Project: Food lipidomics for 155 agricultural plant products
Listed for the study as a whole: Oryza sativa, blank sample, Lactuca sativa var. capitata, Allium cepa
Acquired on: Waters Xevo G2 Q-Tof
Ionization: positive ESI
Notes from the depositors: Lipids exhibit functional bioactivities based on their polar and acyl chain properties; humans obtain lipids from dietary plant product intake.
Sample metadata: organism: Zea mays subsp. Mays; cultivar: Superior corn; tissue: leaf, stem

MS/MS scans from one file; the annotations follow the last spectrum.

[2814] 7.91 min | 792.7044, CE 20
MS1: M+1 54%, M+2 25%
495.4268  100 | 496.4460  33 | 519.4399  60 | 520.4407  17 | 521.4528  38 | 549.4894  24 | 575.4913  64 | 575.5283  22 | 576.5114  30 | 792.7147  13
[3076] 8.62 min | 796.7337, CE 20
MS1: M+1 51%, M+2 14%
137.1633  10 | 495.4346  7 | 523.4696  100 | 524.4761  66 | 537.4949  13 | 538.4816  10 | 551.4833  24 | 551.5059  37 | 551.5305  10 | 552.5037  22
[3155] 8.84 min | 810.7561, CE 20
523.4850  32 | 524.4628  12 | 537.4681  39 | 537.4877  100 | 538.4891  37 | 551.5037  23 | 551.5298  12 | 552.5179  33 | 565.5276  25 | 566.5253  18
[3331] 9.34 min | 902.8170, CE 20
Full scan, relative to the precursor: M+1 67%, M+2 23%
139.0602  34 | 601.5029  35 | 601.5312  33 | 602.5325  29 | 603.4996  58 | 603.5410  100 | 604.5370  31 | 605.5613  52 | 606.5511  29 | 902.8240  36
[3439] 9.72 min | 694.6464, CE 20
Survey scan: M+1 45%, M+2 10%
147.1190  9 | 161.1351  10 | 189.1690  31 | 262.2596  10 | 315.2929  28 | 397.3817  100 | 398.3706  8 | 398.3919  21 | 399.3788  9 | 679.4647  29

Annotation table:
2814 (792.7044): Ion formula C49H94NO6+; adduct and structure open. Likely class: Glycerolipids. Estimated probability 0.93.
3076 (796.7337): triacylglycerol; TG 46:0; C49H94O6; [M+NH4]+. Sum composition; the individual chains are not resolved.
3155 (810.7561): Level 3: TG 47:0 | C50H96O6 | [M+NH4]+.
3331 (902.8170): Ion formula C57H108NO6+; adduct and structure open. Likely class: Glycerolipids. Estimated probability 0.94.
3439 (694.6464): Ion formula C47H84NO2+; adduct and structure open. Likely class: Steroids and steroid derivatives.
